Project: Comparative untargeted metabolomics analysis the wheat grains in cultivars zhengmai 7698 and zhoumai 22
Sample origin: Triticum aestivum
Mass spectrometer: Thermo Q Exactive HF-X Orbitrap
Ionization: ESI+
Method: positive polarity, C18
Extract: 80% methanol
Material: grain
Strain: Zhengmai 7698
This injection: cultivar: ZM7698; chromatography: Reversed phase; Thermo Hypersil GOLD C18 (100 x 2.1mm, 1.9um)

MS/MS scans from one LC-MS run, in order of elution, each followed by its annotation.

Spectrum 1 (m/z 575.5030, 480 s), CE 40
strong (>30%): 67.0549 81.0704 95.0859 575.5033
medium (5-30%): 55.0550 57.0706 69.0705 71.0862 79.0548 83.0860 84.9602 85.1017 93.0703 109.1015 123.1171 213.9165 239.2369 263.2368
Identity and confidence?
Ion C37H67O4+, likely [M+H-H2O]+ of C37H68O5; structure open. Likely class: Glycerolipids.
Peak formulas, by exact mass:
- 55.0550 C4H7+
- 57.0706 C4H9+
- 67.0549 C5H7+
- 69.0705 C5H9+
- 71.0862 C5H11+
- 79.0548 C6H7+
- 81.0704 C6H9+
- 83.0860 C6H11+
- 85.1017 C6H13+
- 93.0703 C7H9+
- 95.0859 C7H11+
- 109.1015 C8H13+
- 123.1171 C9H15+
- 239.2369 C16H31O+
- 263.2368 C18H31O+
- 575.5033 C37H67O4+ precursor

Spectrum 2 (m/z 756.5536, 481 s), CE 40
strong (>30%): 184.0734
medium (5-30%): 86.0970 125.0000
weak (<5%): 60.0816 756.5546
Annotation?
Fragments are those of a phosphatidylcholine. Mass fits PC 34:3, C42H78NO8P, as [M+H]+.
Peak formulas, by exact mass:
- 86.0970 C5H12N+
- 125.0000 C2H6O4P+
- 184.0734 C5H15NO4P+
- 756.5546 C42H79NO8P+ precursor

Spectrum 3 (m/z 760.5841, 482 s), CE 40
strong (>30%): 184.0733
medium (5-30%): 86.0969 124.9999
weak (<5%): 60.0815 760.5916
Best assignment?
Level 3: PC 34:1 | C42H82NO8P | [M+H]+.
Peak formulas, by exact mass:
- 60.0815 C3H10N+
- 86.0969 C5H12N+
- 124.9999 C2H6O4P+
- 184.0733 C5H15NO4P+
- 760.5916 C42H83NO8P+ precursor

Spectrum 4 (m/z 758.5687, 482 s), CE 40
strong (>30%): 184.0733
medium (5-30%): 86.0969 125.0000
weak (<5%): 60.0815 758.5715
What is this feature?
phosphatidylcholine; PC 34:2; C42H80NO8P; [M+H]+. Only the total of carbons and double bonds is known.
Peak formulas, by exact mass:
- 86.0969 C5H12N+
- 125.0000 C2H6O4P+
- 184.0733 C5H15NO4P+
- 758.5715 C42H81NO8P+ precursor

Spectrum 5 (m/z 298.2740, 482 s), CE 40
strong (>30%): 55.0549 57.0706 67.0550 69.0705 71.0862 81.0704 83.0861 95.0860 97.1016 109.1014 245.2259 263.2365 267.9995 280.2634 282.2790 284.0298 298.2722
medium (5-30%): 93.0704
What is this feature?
Composition C18H36NO2+; not identified further.
Peak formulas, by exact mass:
- 55.0549 C4H7+
- 57.0706 C4H9+
- 67.0550 C5H7+
- 69.0705 C5H9+
- 71.0862 C5H11+
- 81.0704 C6H9+
- 83.0861 C6H11+
- 93.0704 C7H9+
- 95.0860 C7H11+
- 97.1016 C7H13+
- 109.1014 C8H13+ (loss of C10H23NO2)
- 245.2259 C18H29+ (loss of 2 H2O + NH3)
- 263.2365 C18H31O+ (loss of H2O + NH3)
- 280.2634 C18H34NO+ (loss of H2O)
- 298.2722 C18H36NO2+ precursor

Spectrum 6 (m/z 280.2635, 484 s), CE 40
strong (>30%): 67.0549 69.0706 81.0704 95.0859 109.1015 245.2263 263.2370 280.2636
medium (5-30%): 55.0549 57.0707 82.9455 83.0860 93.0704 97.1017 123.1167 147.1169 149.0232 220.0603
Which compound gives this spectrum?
Composition C18H34NO+; not identified further. Likely class: Fatty Acyls.
Peak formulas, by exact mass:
- 55.0549 C4H7+
- 57.0707 C4H9+
- 67.0549 C5H7+
- 69.0706 C5H9+
- 81.0704 C6H9+ (loss of C12H25NO)
- 83.0860 C6H11+ (loss of C12H23NO)
- 93.0704 C7H9+ (loss of C11H25NO)
- 95.0859 C7H11+ (loss of C11H23NO)
- 97.1017 C7H13+ (loss of C11H21NO)
- 109.1015 C8H13+ (loss of C10H21NO)
- 123.1167 C9H15+ (loss of C9H19NO)
- 147.1169 C11H15+ (loss of C7H19NO)
- 245.2263 C18H29+ (loss of H2O + NH3)
- 263.2370 C18H31O+ (loss of NH3)
- 280.2636 C18H34NO+ precursor

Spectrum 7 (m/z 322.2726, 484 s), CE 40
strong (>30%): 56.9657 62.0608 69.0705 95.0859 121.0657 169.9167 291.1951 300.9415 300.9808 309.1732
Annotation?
[M+H]+ of NAE 18:3, C20H35NO2 (rule-based lipid annotation).
Peak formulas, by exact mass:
- 62.0608 C2H8NO+
- 69.0705 C5H9+
- 95.0859 C7H11+
- 121.0657 C8H9O+

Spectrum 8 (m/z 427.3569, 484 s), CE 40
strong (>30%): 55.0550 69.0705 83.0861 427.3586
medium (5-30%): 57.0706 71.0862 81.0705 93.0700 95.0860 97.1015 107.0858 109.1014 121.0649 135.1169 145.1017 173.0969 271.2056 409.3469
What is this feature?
Ion C29H47O2+, likely [M+H]+ of C29H46O2; structure open. Likely class: Steroids and steroid derivatives.
Peak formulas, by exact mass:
- 55.0550 C4H7+
- 57.0706 C4H9+
- 69.0705 C5H9+
- 71.0862 C5H11+
- 81.0705 C6H9+
- 83.0861 C6H11+
- 93.0700 C7H9+
- 95.0860 C7H11+
- 97.1015 C7H13+
- 107.0858 C8H11+
- 109.1014 C8H13+
- 121.0649 C8H9O+
- 135.1169 C10H15+
- 145.1017 C11H13+
- 173.0969 C12H13O+
- 271.2056 C19H27O+ (loss of C10H20O)
- 409.3469 C29H45O+ (loss of H2O)
- 427.3586 C29H47O2+ precursor
Ranked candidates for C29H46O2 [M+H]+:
- 6-Hydroxystigmasta-4,22-dien-3-one, CCC(C=CC(C)C1CCC2C3CC(O)C4=CC(=O)CCC4(C)C3CCC12C)C(C)C, p=0.10
- 7-Oxostigmasterol, CCC(C=CC(C)C1CCC2C3C(=O)C=C4CC(O)CCC4(C)C3CCC12C)C(C)C, p=0.10
- CCC(C=CC(C)C1CCC2C3CC(=O)C4CC5OC5CC4(C)C3CCC12C)C(C)C, p=0.07
- CCC(C=CC(C)C1CCC2C3CC=C4CC(O)CC(=O)C4(C)C3CCC12C)C(C)C, p=0.04
- something else, p=0.69

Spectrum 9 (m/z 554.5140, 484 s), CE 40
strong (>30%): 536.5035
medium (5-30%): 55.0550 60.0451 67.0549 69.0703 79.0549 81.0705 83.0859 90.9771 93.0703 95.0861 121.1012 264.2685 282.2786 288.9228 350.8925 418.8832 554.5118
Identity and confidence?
Composition C34H68NO4+; not identified further.
Peak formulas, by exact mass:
- 55.0550 C4H7+
- 60.0451 C2H6NO+
- 67.0549 C5H7+
- 69.0703 C5H9+
- 79.0549 C6H7+
- 81.0705 C6H9+
- 83.0859 C6H11+
- 93.0703 C7H9+
- 95.0861 C7H11+
- 121.1012 C9H13+
- 264.2685 C18H34N+
- 282.2786 C18H36NO+
- 536.5035 C34H66NO3+ (loss of H2O)
- 554.5118 C34H68NO4+ precursor

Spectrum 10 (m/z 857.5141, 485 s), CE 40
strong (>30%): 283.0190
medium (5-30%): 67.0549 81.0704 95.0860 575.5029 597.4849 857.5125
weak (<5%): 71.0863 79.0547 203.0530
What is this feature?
Ion C43H79NaO13P+, likely [M+Na]+ of C43H79O13P; structure open. Likely class: Glycerophospholipids.
Peak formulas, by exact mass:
- 67.0549 C5H7+
- 81.0704 C6H9+
- 95.0860 C7H11+
- 203.0530 C6H12NaO6+
- 283.0190 C6H13NaO9P+
- 857.5125 C43H79NaO13P+ precursor

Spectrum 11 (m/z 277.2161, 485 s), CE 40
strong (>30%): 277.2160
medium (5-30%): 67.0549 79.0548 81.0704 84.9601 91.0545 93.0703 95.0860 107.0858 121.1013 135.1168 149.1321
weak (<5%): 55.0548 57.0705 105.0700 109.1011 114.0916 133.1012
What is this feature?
Composition C18H29O2+; not identified further. Likely class: Fatty Acyls.
Peak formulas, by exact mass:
- 55.0548 C4H7+
- 57.0705 C4H9+
- 67.0549 C5H7+
- 79.0548 C6H7+ (loss of C12H22O2)
- 81.0704 C6H9+ (loss of C12H20O2)
- 91.0545 C7H7+ (loss of C11H22O2)
- 93.0703 C7H9+ (loss of C11H20O2)
- 95.0860 C7H11+ (loss of C11H18O2)
- 105.0700 C8H9+ (loss of C10H20O2)
- 107.0858 C8H11+ (loss of C10H18O2)
- 109.1011 C8H13+ (loss of C10H16O2)
- 121.1013 C9H13+ (loss of C9H16O2)
- 133.1012 C10H13+ (loss of C8H16O2)
- 135.1168 C10H15+ (loss of C8H14O2)
- 149.1321 C11H17+ (loss of C7H12O2)
- 277.2160 C18H29O2+ precursor

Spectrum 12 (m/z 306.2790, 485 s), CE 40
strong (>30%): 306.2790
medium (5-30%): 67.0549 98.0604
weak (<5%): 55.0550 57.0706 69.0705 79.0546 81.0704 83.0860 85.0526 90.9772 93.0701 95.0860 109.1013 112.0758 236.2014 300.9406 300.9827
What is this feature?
Composition C20H36NO+; not identified further. Possibly formed in the source.
Peak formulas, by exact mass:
- 55.0550 C4H7+
- 57.0706 C4H9+
- 67.0549 C5H7+
- 69.0705 C5H9+
- 79.0546 C6H7+
- 81.0704 C6H9+
- 83.0860 C6H11+
- 93.0701 C7H9+
- 95.0860 C7H11+
- 98.0604 C5H8NO+
- 109.1013 C8H13+ (loss of C12H23NO)
- 112.0758 C6H10NO+ (loss of C14H26)
- 236.2014 C15H26NO+ (loss of C5H10)
- 306.2790 C20H36NO+ precursor

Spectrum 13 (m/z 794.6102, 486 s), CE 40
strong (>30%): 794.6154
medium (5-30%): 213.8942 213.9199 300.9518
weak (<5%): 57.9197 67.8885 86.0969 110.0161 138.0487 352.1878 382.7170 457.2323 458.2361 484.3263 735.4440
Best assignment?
Unknown.

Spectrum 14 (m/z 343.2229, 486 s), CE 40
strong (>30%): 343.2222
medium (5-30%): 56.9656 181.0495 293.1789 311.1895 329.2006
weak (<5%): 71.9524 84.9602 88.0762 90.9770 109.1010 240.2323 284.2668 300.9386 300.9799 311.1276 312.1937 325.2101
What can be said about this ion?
Unknown.

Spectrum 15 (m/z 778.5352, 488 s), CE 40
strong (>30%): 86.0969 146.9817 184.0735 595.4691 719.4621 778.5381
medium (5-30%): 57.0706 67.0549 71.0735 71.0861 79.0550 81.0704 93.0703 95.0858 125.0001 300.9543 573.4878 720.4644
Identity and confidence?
Ion C42H78NNaO8P+, likely [M+Na]+ of C42H78NO8P; structure open. Likely class: Glycerophospholipids.
Peak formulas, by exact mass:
- 57.0706 C4H9+
- 67.0549 C5H7+
- 71.0861 C5H11+
- 79.0550 C6H7+
- 81.0704 C6H9+
- 86.0969 C5H12N+
- 93.0703 C7H9+
- 95.0858 C7H11+
- 146.9817 C2H5NaO4P+
- 719.4621 C39H69NaO8P+ (loss of C3H9N)
- 778.5381 C42H78NNaO8P+ precursor

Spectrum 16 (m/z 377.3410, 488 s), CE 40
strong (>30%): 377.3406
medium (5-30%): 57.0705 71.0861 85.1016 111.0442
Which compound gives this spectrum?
Composition C25H45O2+; not identified further. Likely class: Phenols.
Peak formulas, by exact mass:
- 57.0705 C4H9+
- 71.0861 C5H11+
- 85.1016 C6H13+
- 111.0442 C6H7O2+
- 377.3406 C25H45O2+ precursor

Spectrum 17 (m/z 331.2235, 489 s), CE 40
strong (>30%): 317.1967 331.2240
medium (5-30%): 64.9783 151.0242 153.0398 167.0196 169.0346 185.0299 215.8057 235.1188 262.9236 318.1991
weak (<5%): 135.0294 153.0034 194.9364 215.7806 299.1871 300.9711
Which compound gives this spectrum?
Unassigned.

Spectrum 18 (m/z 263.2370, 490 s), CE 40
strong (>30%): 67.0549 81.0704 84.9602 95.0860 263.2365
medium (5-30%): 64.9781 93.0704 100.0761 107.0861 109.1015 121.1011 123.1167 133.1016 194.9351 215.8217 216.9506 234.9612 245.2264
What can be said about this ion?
Composition C18H31O+; not identified further.
Peak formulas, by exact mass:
- 67.0549 C5H7+ (loss of C13H24O)
- 81.0704 C6H9+ (loss of C12H22O)
- 93.0704 C7H9+ (loss of C11H22O)
- 95.0860 C7H11+ (loss of C11H20O)
- 107.0861 C8H11+ (loss of C10H20O)
- 109.1015 C8H13+ (loss of C10H18O)
- 121.1011 C9H13+ (loss of C9H18O)
- 123.1167 C9H15+ (loss of C9H16O)
- 133.1016 C10H13+ (loss of C8H18O)
- 245.2264 C18H29+ (loss of H2O)
- 263.2365 C18H31O+ precursor

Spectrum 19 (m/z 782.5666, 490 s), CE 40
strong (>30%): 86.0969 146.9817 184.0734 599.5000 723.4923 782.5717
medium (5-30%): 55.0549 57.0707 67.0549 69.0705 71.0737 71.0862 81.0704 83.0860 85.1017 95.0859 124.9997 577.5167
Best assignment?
Ion formula probably C42H82NNaO8P+. Likely class: Glycerophospholipids.
Peak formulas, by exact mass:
- 55.0549 C4H7+
- 57.0707 C4H9+
- 67.0549 C5H7+
- 69.0705 C5H9+
- 71.0862 C5H11+
- 81.0704 C6H9+
- 83.0860 C6H11+
- 85.1017 C6H13+
- 86.0969 C5H12N+
- 95.0859 C7H11+
- 146.9817 C2H5NaO4P+
- 577.5167 C35H70NaO4+
- 599.5000 C37H68NaO4+ (loss of C5H14NO4P)
- 723.4923 C39H73NaO8P+ (loss of C3H9N)
- 782.5717 C42H82NNaO8P+ precursor

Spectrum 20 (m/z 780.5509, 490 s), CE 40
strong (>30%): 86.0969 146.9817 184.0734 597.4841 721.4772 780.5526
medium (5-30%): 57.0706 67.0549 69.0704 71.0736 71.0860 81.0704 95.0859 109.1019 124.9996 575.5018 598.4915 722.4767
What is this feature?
Composition C42H80NNaO8P+; not identified further. Likely class: Glycerophospholipids.
Peak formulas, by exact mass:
- 57.0706 C4H9+
- 67.0549 C5H7+
- 69.0704 C5H9+
- 71.0860 C5H11+
- 81.0704 C6H9+
- 86.0969 C5H12N+
- 95.0859 C7H11+
- 109.1019 C8H13+
- 146.9817 C2H5NaO4P+
- 575.5018 C35H68NaO4+
- 721.4772 C39H71NaO8P+ (loss of C3H9N)
- 722.4767 C38H70NNaO8P+ (loss of C4H10)
- 780.5526 C42H80NNaO8P+ precursor

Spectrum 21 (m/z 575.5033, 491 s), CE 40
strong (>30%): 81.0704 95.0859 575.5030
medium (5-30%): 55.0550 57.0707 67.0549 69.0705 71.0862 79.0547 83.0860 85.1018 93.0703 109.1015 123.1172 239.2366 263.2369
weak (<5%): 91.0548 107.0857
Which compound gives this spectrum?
Ion C37H67O4+, likely [M+H-H2O]+ of C37H68O5; structure open. Likely class: Glycerolipids.
Peak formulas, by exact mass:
- 55.0550 C4H7+
- 57.0707 C4H9+
- 67.0549 C5H7+
- 69.0705 C5H9+
- 71.0862 C5H11+
- 79.0547 C6H7+
- 81.0704 C6H9+
- 83.0860 C6H11+
- 85.1018 C6H13+
- 91.0548 C7H7+
- 93.0703 C7H9+
- 95.0859 C7H11+
- 107.0857 C8H11+
- 109.1015 C8H13+
- 123.1172 C9H15+
- 239.2366 C16H31O+
- 263.2369 C18H31O+
- 575.5030 C37H67O4+ precursor

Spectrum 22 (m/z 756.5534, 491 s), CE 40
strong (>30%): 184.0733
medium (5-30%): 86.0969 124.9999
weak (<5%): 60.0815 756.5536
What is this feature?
Lipid: PC 34:3 (C42H78NO8P, [M+H]+). Only the total of carbons and double bonds is known.
Peak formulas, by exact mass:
- 86.0969 C5H12N+
- 124.9999 C2H6O4P+
- 184.0733 C5H15NO4P+
- 756.5536 C42H79NO8P+ precursor

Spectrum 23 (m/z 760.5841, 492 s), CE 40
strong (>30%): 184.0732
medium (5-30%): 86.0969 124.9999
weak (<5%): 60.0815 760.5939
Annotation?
[M+H]+ of PC 34:1, C42H82NO8P (rule-based lipid annotation).
Peak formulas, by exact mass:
- 86.0969 C5H12N+
- 124.9999 C2H6O4P+
- 184.0732 C5H15NO4P+
- 760.5939 C42H83NO8P+ precursor

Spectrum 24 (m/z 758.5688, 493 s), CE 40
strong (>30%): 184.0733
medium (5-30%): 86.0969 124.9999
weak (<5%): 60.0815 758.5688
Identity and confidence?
[M+H]+ of PC 34:2, C42H80NO8P (rule-based lipid annotation).
Peak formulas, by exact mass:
- 86.0969 C5H12N+
- 124.9999 C2H6O4P+
- 184.0733 C5H15NO4P+
- 758.5688 C42H81NO8P+ precursor

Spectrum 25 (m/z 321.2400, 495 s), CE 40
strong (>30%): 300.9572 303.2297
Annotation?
Composition C18H34NaO3+; not identified further. Possibly formed in the source.
Peak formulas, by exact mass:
- 303.2297 C18H32NaO2+ (loss of H2O)

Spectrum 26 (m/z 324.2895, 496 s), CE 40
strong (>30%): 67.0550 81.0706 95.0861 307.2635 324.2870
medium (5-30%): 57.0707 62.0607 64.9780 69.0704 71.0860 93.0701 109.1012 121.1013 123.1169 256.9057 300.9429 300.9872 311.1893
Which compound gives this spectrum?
Unknown.

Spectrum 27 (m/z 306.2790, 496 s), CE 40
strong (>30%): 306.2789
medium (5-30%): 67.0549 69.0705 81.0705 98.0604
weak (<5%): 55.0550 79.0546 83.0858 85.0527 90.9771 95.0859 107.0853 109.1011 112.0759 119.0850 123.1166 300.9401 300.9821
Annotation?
Ion C20H36NO+, likely [M+H]+ of C20H35NO; structure open.
Peak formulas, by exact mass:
- 55.0550 C4H7+
- 67.0549 C5H7+
- 69.0705 C5H9+
- 79.0546 C6H7+
- 81.0705 C6H9+
- 83.0858 C6H11+
- 95.0859 C7H11+
- 98.0604 C5H8NO+
- 107.0853 C8H11+ (loss of C12H25NO)
- 109.1011 C8H13+ (loss of C12H23NO)
- 112.0759 C6H10NO+ (loss of C14H26)
- 119.0850 C9H11+ (loss of C11H25NO)
- 123.1166 C9H15+ (loss of C11H21NO)
- 306.2789 C20H36NO+ precursor
Ranked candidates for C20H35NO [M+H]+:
- 2-[(8Z,11Z)-heptadeca-8,11-dienyl]-4,5-dihydro-1,3-oxazole, CCCCCC=CCC=CCCCCCCCC1=NCCO1, p=0.30
- something else, p=0.70

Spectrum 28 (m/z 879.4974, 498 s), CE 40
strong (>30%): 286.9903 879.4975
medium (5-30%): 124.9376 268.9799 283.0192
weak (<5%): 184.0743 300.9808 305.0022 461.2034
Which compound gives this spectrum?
No confident match or formula.

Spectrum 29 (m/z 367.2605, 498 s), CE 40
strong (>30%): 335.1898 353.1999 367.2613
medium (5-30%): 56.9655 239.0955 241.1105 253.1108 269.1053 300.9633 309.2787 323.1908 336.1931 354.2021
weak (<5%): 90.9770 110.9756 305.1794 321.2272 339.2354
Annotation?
No confident match or formula.
